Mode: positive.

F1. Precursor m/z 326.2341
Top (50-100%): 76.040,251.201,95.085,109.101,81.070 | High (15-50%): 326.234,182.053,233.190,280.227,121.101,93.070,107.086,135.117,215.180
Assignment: The ion is C18H32NO4+. Class: Carboxylic acids and derivatives. (p = 0.99). Retention 3.3 min.
Annotated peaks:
76.040 = C2H6NO2+
81.070 = C6H9+
93.070 = C7H9+
95.085 = C7H11+
107.086 = C8H11+
109.101 = C8H13+
121.101 = C9H13+
135.117 = C10H15+
215.180 = C16H23+
233.190 = C16H25O+ loss of C2H7NO3
251.201 = C16H27O2+ loss of C2H5NO2
280.227 = C17H30NO2+ loss of CH2O2
326.234 = C18H32NO4+ (precursor)

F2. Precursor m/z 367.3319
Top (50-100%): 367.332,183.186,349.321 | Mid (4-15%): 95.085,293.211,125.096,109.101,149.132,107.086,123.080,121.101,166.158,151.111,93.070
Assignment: Ion formula probably C22H43N2O2+. (p = 0.90). Retention 5.1 min.
Annotated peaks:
93.070 = C7H9+
95.085 = C7H11+
107.086 = C8H11+
109.101 = C8H13+
121.101 = C9H13+
123.080 = C8H11O+
125.096 = C8H13O+
149.132 = C11H17+
151.111 = C10H15O+
166.158 = C11H20N+
183.186 = C11H23N2+
349.321 = C22H41N2O+ loss of H2O
367.332 = C22H43N2O2+ (precursor)

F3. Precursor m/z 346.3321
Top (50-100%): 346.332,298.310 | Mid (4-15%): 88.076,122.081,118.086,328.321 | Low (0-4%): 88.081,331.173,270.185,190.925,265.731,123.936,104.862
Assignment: The ion is C20H44NO3+. Class: Organonitrogen compounds. (p = 1.00). Retention 6.0 min.
Annotated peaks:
88.076 = C4H10NO+
118.086 = C5H12NO2+
122.081 = C4H12NO3+
298.310 = C19H40NO+ loss of CH4O2
328.321 = C20H42NO2+ loss of H2O
346.332 = C20H44NO3+ (precursor)
Chance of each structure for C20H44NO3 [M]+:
0.18 CCCCCCCCCCCCCCCC[N+](O)(CCO)CCO (in silico)
0.82 not listed

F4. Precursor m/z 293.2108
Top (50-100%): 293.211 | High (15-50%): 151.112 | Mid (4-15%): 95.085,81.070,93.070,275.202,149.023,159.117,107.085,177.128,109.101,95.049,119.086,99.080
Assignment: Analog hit: FA 17:2;O | [M+H-H2O]+ | delta +27.9949 | +CO. That gives C18H29O3+. The formula is firmer than the structure. Retention 6.7 min.
Annotated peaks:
81.070 = C6H9+
93.070 = C7H9+
95.049 = C6H7O+
95.085 = C7H11+
99.080 = C6H11O+
107.085 = C8H11+
109.101 = C8H13+
119.086 = C9H11+
151.112 = C10H15O+
159.117 = C12H15+
177.128 = C12H17O+
293.211 = C18H29O3+ (precursor)

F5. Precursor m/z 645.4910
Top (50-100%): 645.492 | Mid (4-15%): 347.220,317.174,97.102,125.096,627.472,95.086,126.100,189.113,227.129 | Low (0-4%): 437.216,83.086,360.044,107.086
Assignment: C34H70NaO9+; most likely C34H70O9 as [M+Na]+. No structure assigned. Another ion of the same compound would help confirm this. (p = 0.91). Retention 8.2 min.
Annotated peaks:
83.086 = C6H11+
95.086 = C7H11+
97.102 = C7H13+
107.086 = C8H11+
125.096 = C8H13O+
227.129 = C12H19O4+
645.492 = C34H70NaO9+ (precursor)

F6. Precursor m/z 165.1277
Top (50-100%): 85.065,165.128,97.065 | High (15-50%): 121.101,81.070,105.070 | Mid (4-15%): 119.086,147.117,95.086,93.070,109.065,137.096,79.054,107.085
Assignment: The ion is C11H17O+. (p = 1.00). Retention 8.4 min.
Annotated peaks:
79.054 = C6H7+ loss of C5H10O
81.070 = C6H9+ loss of C5H8O
85.065 = C5H9O+ loss of C6H8
93.070 = C7H9+ loss of C4H8O
95.086 = C7H11+ loss of C4H6O
97.065 = C6H9O+ loss of C5H8
105.070 = C8H9+ loss of C3H8O
107.085 = C8H11+ loss of C3H6O
109.065 = C7H9O+ loss of C4H8
119.086 = C9H11+ loss of C2H6O
121.101 = C9H13+ loss of C2H4O
137.096 = C9H13O+ loss of C2H4
147.117 = C11H15+ loss of H2O
165.128 = C11H17O+ (precursor)

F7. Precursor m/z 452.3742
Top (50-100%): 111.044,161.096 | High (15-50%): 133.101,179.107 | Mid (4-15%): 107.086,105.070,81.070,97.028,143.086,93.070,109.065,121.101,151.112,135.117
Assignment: Ion formula probably C27H50NO4+. (p = 0.59). Retention 8.4 min.
Annotated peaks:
81.070 = C6H9+
93.070 = C7H9+
97.028 = C5H5O2+
105.070 = C8H9+
107.086 = C8H11+
109.065 = C7H9O+
111.044 = C6H7O2+
121.101 = C9H13+
133.101 = C10H13+
135.117 = C10H15+
143.086 = C11H11+
151.112 = C10H15O+
161.096 = C11H13O+
179.107 = C11H15O2+

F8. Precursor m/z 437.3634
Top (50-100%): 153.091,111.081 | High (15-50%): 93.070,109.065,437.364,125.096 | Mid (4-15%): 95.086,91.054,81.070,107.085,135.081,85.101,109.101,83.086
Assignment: The ion is C27H49O4+. (p = 0.96). Retention 8.4 min.
Annotated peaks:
81.070 = C6H9+
83.086 = C6H11+
85.101 = C6H13+
91.054 = C7H7+
93.070 = C7H9+
95.086 = C7H11+
107.085 = C8H11+
109.065 = C7H9O+
109.101 = C8H13+
111.081 = C7H11O+
125.096 = C8H13O+
135.081 = C9H11O+
153.091 = C9H13O2+
437.364 = C27H49O4+ (precursor)

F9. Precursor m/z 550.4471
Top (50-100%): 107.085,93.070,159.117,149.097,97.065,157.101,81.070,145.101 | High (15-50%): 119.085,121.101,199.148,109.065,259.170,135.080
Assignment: The ion is C33H60NO5+. (p = 0.99). Retention 8.6 min.
Annotated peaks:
81.070 = C6H9+
93.070 = C7H9+
97.065 = C6H9O+
107.085 = C8H11+
109.065 = C7H9O+
119.085 = C9H11+
121.101 = C9H13+
135.080 = C9H11O+
145.101 = C11H13+
149.097 = C10H13O+
157.101 = C12H13+
159.117 = C12H15+
199.148 = C15H19+
259.170 = C17H23O2+

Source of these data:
Study organism: Homo sapiens
Mass spectrometer: Q Exactive
Study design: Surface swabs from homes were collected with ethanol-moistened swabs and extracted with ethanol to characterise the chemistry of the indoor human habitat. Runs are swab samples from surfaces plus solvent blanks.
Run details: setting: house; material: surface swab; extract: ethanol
Data set: Homechem LCMS data
Repository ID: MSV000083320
